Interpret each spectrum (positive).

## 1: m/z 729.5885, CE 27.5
86.0966 4
91.9491 2
104.1074 1
125.0001 1
184.0740 100 C5H15NO4P+
Best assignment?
SM 36:2;O2, C41H81N2O6P, [M+H]+; sphingomyelin by its class-specific fragments. RT 530 s.

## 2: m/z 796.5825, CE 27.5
86.0967 7 C5H12N+
91.9505 8
92.9271 2
120.9674 2
179.1748 2
184.0740 100 C5H15NO4P+
185.0761 2
198.0903 3
222.0141 9
279.7675 2
412.2502 2
530.2386 2
581.9587 2
737.0358 2
Which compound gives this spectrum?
The ion is best explained as C45H83NO8P+. RT 531 s.

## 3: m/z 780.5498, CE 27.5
57.0703 3
67.0546 2
71.0857 2
81.0701 4
86.0966 30 C5H12N+
95.0858 4 C7H11+
109.1014 2
123.1172 2
146.9822 100 C2H5NaO4P+
465.2387 3
575.5049 17
597.4867 47
721.4789 8 C39H71NaO8P+
780.5562 3 C42H80NNaO8P+ (precursor)
Annotation?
The ion is C42H80NNaO8P+. Likely class: Glycerophospholipids. (p = 0.99). RT 544 s.

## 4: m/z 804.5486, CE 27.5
69.0539 5
71.0858 4
86.0967 47 C5H12N+
91.9492 3
95.0860 3
105.0704 3
119.0863 3
146.9822 93 C2H5NaO4P+
184.0743 4
313.2749 14 C19H37O3+
489.2387 5 C25H39NaO6P+
599.5035 12
621.4869 100
745.4802 12 C41H71NaO8P+
What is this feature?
C44H80NNaO8P+; most likely C44H80NO8P as [M+Na]+. No structure assigned. Likely class: Glycerophospholipids. (p = 0.91). RT 547 s.

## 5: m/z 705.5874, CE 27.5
60.0812 1
86.0966 4
91.9530 1
104.1073 1
125.0003 1
184.0739 100 C5H15NO4P+
Annotation?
SM 34:0;O2, C39H81N2O6P, [M+H]+; sphingomyelin by its class-specific fragments. RT 548 s.

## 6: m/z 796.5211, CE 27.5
74.9087 2
86.0967 33 C5H12N+
91.9481 4
91.9543 9
162.9563 68 C2H5KO4P+
176.1459 2
184.0739 100
203.1089 2
276.9436 2
287.3021 2
467.1732 2
517.5878 2
737.4494 8 C39H71KO8P+
Best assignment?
[M+K]+ of PC 34:2, C42H80NO8P. Another ion of the same compound would help confirm this. (p = 0.92). RT 554 s.

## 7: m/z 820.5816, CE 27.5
60.0812 1
86.0967 5 C5H12N+
91.9475 1
91.9541 2
104.1073 1
125.0001 2
184.0739 100 C5H15NO4P+
Best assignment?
The ion is C47H83NO8P+. Likely class: Glycerophospholipids. (p = 0.99). RT 558 s.

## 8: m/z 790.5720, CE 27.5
86.0967 6 C5H12N+
91.9499 4
125.0004 2
184.0739 100 C5H15NO4P+
Which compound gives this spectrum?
[M+H]+ of PC O-38:7, C46H80NO7P. (p = 0.91). RT 558 s.

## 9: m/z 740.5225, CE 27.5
57.0703 13 C4H9+
71.0858 22 C5H11+
81.0701 15 C6H9+
83.0860 15 C6H11+
85.1014 19 C6H13+
91.0547 15 C7H7+
91.9540 20
95.0859 29 C7H11+
119.0857 16 C9H11+
184.0738 48 C5H15NO4P+
203.1806 13 C15H23+
239.2370 12 C16H31O+
313.2746 100 C19H37O3+
599.5061 53 C39H67O4+
Which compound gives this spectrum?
The ion is C41H75NO8P+. Likely class: Glycerophospholipids. (p = 1.00). RT 561 s.

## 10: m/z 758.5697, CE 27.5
86.0967 4 C5H12N+
184.0740 100 C5H15NO4P+
Annotation?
C42H81NO8P+; most likely C42H80NO8P as [M+H]+. No structure assigned. Likely class: Glycerophospholipids. (p = 0.90). RT 567 s.

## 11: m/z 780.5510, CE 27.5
67.0545 3
71.0857 3
81.0702 3
83.0860 2
86.0967 32 C5H12N+
91.9519 4
95.0858 3
109.1014 2
146.9823 100 C2H5NaO4P+
465.2399 4
575.5046 21
597.4879 46
721.4803 9 C39H71NaO8P+
780.5477 4 C42H80NNaO8P+ (precursor)
Annotation?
The ion is C42H80NNaO8P+. Likely class: Glycerophospholipids. (p = 0.99). RT 567 s.

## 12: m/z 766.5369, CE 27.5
67.0547 21 C5H7+
69.0703 21 C5H9+
81.0703 21 C6H9+
83.0857 19 C6H11+
91.9528 28
95.0861 30 C7H11+
105.0703 17 C8H9+
109.1019 15 C8H13+
119.0861 16 C9H11+
121.1017 17 C9H13+
184.0739 86 C5H15NO4P+
203.1794 14 C15H23+
339.2901 100 C21H39O3+
625.5201 66 C41H69O4+
What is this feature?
The ion is C43H77NO8P+. Likely class: Glycerophospholipids. (p = 1.00). RT 567 s.

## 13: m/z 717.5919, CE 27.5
83.0855 1
86.0968 4
91.9492 3
123.1172 1
124.9998 1
146.9822 2
184.0740 100 C5H15NO4P+
576.5082 7
Annotation?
[M+H]+ of SM 35:1;O2, C40H81N2O6P (rule-based lipid annotation). RT 567 s.

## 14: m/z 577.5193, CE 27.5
57.0704 92 C4H9+
67.0546 51 C5H7+
69.0703 59 C5H9+
71.0858 76 C5H11+
81.0701 78 C6H9+
83.0859 88 C6H11+
85.1016 56 C6H13+
91.9528 43
95.0858 100 C7H11+
97.1015 51 C7H13+
109.1015 74 C8H13+
121.1019 35 C9H13+
135.1175 31 C10H15+
577.5234 84 C37H69O4+ (precursor)
What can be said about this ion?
Ion formula probably C37H69O4+. RT 567 s.

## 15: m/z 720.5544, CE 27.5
60.0813 1
86.0966 4
91.9498 2
184.0739 100 C5H15NO4P+
What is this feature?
The ion is C39H79NO8P+. Likely class: Glycerophospholipids. (p = 0.99). RT 571 s.

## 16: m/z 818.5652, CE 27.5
86.0965 7 C5H12N+
91.9483 2
91.9545 3
130.1577 1
146.9825 5 C2H5NaO4P+
184.0739 100
196.9802 1
271.1215 1
611.6373 1
613.5244 1
635.5013 8
678.1915 1
Identity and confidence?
The ion is C45H82NNaO8P+. Likely class: Glycerophospholipids. (p = 0.97). RT 571 s.

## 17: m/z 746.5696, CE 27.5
86.0967 4
91.9535 1
125.0000 1
184.0740 100 C5H15NO4P+
Which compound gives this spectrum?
C41H81NO8P+; most likely C41H80NO8P as [M+H]+. No structure assigned. Likely class: Glycerophospholipids. (p = 0.98). RT 580 s.

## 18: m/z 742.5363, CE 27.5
67.0546 21 C5H7+
81.0703 28 C6H9+
83.0856 13 C6H11+
91.9506 70
95.0858 35 C7H11+
97.1018 10 C7H13+
109.1018 15 C8H13+
121.1018 14 C9H13+
123.1175 13 C9H15+
135.1171 11 C10H15+
184.0744 52 C5H15NO4P+
265.2531 11 C18H33O+
401.0993 10
601.5214 100 C39H69O4+
What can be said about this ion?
The ion is C41H77NO8P+. Likely class: Glycerophospholipids. (p = 0.99). RT 584 s.

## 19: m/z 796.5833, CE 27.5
60.0811 1
86.0967 4 C5H12N+
91.9498 1
125.0002 1
184.0740 100 C5H15NO4P+
Identity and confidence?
The ion is C45H83NO8P+. Likely class: Glycerophospholipids. (p = 1.00). RT 586 s.

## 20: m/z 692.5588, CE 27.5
86.0967 3
91.9488 2
91.9552 1
184.0739 100 C5H15NO4P+
Which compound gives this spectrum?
[M+H]+ of PC O-30:0, C38H78NO7P. (p = 1.00). RT 591 s.

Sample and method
Instrument: Thermo Q Exactive Orbitrap
Study design: Mice on different diets (control, high-fat diet, linoleic acid-enriched diet) were treated with dimethyl fumarate or vehicle in an EAE model of multiple sclerosis. Plasma lipidomics tests how diet changes the response to dimethyl fumarate.
Sample: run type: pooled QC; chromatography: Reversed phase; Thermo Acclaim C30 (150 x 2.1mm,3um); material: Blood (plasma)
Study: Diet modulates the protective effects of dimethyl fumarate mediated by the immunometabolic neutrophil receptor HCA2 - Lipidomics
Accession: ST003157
